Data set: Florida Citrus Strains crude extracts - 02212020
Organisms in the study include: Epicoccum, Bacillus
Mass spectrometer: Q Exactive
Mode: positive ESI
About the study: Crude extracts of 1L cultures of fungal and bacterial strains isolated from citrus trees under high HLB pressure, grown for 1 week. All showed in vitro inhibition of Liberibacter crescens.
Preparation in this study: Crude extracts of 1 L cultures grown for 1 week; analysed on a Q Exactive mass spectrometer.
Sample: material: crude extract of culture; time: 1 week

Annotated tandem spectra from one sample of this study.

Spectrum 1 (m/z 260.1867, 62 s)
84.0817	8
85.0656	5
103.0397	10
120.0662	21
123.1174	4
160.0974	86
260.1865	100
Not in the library, but it fragments like 4-Hydroxy-1-(2-hydroxyethyl)-2,2,6,6-tetramethylpiperidine (CC1(C)CC(O)CC(C)(C)N1CCO) offset by +58.0055 = +C2H2O2. That gives C13H25NO4 ([M+H]+). Treat the relationship as a lead only.

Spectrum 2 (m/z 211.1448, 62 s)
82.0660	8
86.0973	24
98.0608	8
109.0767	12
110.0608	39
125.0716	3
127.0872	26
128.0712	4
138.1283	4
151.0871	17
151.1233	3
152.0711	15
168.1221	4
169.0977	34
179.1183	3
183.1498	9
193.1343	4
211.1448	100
The ion is C11H19N2O2+. Confidence 1.00.

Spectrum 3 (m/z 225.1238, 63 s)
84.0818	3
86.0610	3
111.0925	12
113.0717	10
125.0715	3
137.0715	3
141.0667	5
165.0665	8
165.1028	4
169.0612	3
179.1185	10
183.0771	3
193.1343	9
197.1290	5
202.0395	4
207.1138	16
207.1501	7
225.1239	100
Tentative composition C11H17N2O3+. Confidence 0.86.

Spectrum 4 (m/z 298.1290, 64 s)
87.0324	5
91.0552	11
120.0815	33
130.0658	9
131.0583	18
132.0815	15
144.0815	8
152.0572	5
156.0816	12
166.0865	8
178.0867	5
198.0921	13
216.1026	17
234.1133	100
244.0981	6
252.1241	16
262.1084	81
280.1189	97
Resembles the [M+H]+ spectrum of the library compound (O=CC(NC(Cc1ccccc1)C(=O)O)C(O)C(O)C(O)CO, m/z 328.1391); the precursor differs by -CH2O. So [M+H]+ of C14H19NO6. Treat the relationship as a lead only.

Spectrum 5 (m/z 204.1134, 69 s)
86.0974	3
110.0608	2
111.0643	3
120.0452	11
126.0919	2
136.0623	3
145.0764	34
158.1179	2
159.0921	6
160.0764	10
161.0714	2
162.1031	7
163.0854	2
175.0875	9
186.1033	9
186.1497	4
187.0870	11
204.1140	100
Tentative composition C11H14N3O+. Confidence 0.50.

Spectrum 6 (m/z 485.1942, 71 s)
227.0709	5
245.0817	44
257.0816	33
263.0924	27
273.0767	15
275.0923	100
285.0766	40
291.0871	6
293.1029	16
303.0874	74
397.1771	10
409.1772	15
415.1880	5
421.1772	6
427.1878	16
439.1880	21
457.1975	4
Precursor ion composition C25H29N2O8+; no structure assigned.

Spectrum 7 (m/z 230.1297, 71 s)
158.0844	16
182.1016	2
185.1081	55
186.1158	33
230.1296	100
Ion C13H16N3O+, likely [M+H]+ of C13H15N3O; structure open. Confidence 0.73.

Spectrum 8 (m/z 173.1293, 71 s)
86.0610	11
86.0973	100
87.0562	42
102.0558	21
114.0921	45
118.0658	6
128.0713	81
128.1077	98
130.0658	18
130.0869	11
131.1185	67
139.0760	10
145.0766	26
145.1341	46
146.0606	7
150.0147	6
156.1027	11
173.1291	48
The ion is C8H17N2O2+. Class: Carboxylic acids and derivatives. Confidence 1.00.

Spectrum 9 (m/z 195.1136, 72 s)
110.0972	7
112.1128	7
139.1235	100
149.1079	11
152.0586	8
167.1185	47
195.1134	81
The ion is C10H15N2O2+. Class: Carboxylic acids and derivatives. Confidence 1.00.

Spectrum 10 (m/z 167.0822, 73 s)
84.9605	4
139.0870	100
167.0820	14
Ion C8H11N2O2+, likely [M+H]+ of C8H10N2O2; structure open. Confidence 0.91.

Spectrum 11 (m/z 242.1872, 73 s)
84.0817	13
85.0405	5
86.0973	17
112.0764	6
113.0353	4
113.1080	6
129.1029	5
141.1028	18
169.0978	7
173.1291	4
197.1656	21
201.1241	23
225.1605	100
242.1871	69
Ion C12H24N3O2+, likely [M+H]+ of C12H23N3O2; structure open. Confidence 0.73.
Chance of each structure for C12H23N3O2 [M+H]+: 3-(4-aminobutyl)-6-(2-methylpropyl)piperazine-2,5-dione, CC(C)CC1NC(=O)C(CCCCN)NC1=O 0.40; 3-(4-aminobutyl)-6-[(2S)-butan-2-yl]piperazine-2,5-dione, CCC(C)C1NC(=O)C(CCCCN)NC1=O (in silico) 0.10; none of these 0.50

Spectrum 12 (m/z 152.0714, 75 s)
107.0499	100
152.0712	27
The ion is C8H10NO2+. Confidence 1.00.

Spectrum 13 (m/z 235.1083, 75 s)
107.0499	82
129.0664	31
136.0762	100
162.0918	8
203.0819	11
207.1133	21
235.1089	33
The ion is C12H15N2O3+. Class: Carboxylic acids and derivatives. Confidence 1.00.

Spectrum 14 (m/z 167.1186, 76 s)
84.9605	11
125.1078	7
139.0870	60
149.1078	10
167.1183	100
The ion is C9H15N2O+. Possibly formed in the source. Confidence 0.99.

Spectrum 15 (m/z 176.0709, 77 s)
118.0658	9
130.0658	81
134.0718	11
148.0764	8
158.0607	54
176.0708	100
Ion C10H10NO2+, likely [M+H]+ of C10H9NO2; structure open. Confidence 0.95.

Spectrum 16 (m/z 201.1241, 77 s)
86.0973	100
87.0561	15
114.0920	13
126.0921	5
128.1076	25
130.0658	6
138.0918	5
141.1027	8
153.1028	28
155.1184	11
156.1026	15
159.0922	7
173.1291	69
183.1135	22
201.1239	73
Ion C9H17N2O3+, likely [M+H]+ of C9H16N2O3; structure open. Confidence 0.95.
Chance of each structure for C9H16N2O3 [M+H]+: CC(C)CC1N=C(O)C(CO)N=C1O 0.30; Cyclo-(Ile-Ser), CCC(C)C1NC(=O)C(CO)NC1=O 0.26; none of these 0.44

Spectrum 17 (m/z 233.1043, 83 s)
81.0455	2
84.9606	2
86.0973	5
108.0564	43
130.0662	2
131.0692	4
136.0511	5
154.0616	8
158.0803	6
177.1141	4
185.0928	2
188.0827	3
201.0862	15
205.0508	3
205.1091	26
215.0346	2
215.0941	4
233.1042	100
Ion C11H13N4O2+, likely [M+H]+ of C11H12N4O2; structure open. Confidence 0.93.
Chance of each structure for C11H12N4O2 [M+H]+: O=C1C(=Cc2cnc[nH]2)N=C(O)C2CCCN12 (in silico) 0.21; none of these 0.79

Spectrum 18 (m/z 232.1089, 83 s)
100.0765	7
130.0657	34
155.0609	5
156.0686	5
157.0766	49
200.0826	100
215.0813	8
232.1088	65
The ion is C12H14N3O2+. Confidence 0.99.

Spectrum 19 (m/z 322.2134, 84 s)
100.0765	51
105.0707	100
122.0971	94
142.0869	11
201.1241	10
Best formula C17H27N3O3 as [M+H]+; not identified further.

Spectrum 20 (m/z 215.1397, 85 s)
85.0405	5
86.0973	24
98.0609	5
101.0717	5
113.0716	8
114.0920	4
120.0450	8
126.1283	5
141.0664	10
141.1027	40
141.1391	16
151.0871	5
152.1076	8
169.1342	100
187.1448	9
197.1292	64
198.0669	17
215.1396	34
The ion is C10H19N2O3+. Confidence 1.00.
